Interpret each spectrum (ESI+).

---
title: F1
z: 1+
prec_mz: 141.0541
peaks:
- [55.0185, 20, "C3H3O+"]
- [55.0547, 6, "C4H7+"]
- [67.0547, 28, "C5H7+"]
- [68.0499, 4]
- [69.0339, 4, "C4H5O+"]
- [71.0497, 16, "C4H7O+"]
- [73.0288, 4]
- [79.0547, 4]
- [81.0340, 10]
- [81.0704, 8]
- [83.0495, 56, "C5H7O+"]
- [84.0446, 2]
- [85.0288, 13]
- [87.0444, 2, "C4H7O2+"]
- [95.0494, 31, "C6H7O+"]
- [95.0857, 23]
- [96.0444, 5]
- [97.0648, 4]
- [99.0441, 2, "C5H7O2+"]
- [109.0284, 6]
- [111.0440, 19, "C6H7O2+"]
- [113.0596, 100, "C6H9O2+"]
- [113.9640, 2]
- [114.0629, 2]
- [123.0438, 13, "C7H7O2+"]
- [123.0803, 6]
- [123.1166, 2]
- [141.0543, 26, "C7H9O3+ precursor"]
Annotation: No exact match. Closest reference: 4-Hydroxy-2,5-Dimethylfuran-3(2h)-One, CC1=C(O)C(=O)C(C)O1 ([M+H]+ 129.0546), shifted by +12.0000 (+C). Likely C7H8O3, observed as [M+H]+. Treat the relationship as a lead only. It comes off at 2.2 min.

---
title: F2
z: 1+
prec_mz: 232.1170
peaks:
- [55.0549, 3]
- [60.0813, 2]
- [70.0657, 7, "C4H8N+"]
- [72.0813, 100, "C4H10N+"]
- [73.0846, 6]
- [74.0604, 5, "C3H8NO+"]
- [83.0494, 6, "C5H7O+"]
- [85.0287, 18, "C4H5O2+"]
- [86.0604, 4]
- [86.0967, 16, "C5H12N+"]
- [104.0710, 2]
- [111.0440, 6, "C6H7O2+"]
- [116.0707, 2]
- [129.0542, 4]
- [132.1017, 7, "C6H14NO2+"]
- [168.0653, 2]
- [186.0744, 3]
- [214.1075, 3]
Annotation: The ion is C10H18NO5+. It comes off at 2.2 min.

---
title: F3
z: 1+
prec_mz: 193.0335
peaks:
- [59.0499, 17, "C3H7O+"]
- [67.0547, 5]
- [68.9976, 16, "C3HO2+"]
- [69.0340, 10, "C4H5O+"]
- [71.0497, 4, "C4H7O+"]
- [73.0288, 4]
- [83.0497, 14]
- [85.0288, 35, "C4H5O2+"]
- [87.0446, 4, "C4H7O2+"]
- [93.0703, 9]
- [95.0494, 5]
- [97.0287, 7, "C5H5O2+"]
- [97.0651, 7]
- [103.0390, 15, "C4H7O3+"]
- [111.0077, 47, "C5H3O3+"]
- [111.0439, 23]
- [113.0595, 17]
- [119.0491, 11]
- [129.0180, 100, "C5H5O4+"]
- [129.0547, 4]
- [139.0021, 82]
- [139.0387, 9]
- [139.0750, 8]
- [141.0542, 42]
- [157.0128, 21, "C6H5O5+"]
- [157.0489, 34]
- [157.0861, 9]
- [159.0654, 4]
Annotation: C6H9O7+; most likely C6H8O7 as [M+H]+. No structure assigned. It comes off at 2.2 min.
Structure candidates for C6H8O7 [M+H]+, most likely first: Citric acid, O=C(O)CC(O)(CC(=O)O)C(=O)O (0.48); 2-(dioxiran-3-ylmethyl)-2-hydroxybutanedioic acid, O=C(O)CC(O)(CC1OO1)C(=O)O (0.06); 2-[(3R)-3,5,5-trihydroxy-2-oxooxolan-3-yl]acetic acid, O=C(O)CC1(O)CC(O)(O)OC1=O (0.03); none of these (0.43)

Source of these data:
Organisms in the study include: Bacteria, Fungi
Mass spectrometer: Q Exactive Plus
Preparation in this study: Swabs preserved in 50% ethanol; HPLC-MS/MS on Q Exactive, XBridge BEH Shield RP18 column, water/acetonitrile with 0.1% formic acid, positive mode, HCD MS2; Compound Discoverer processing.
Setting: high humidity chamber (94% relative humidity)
Material: building material coupon swab
Project: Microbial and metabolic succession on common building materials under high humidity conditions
Tags: metabolomics, built environment
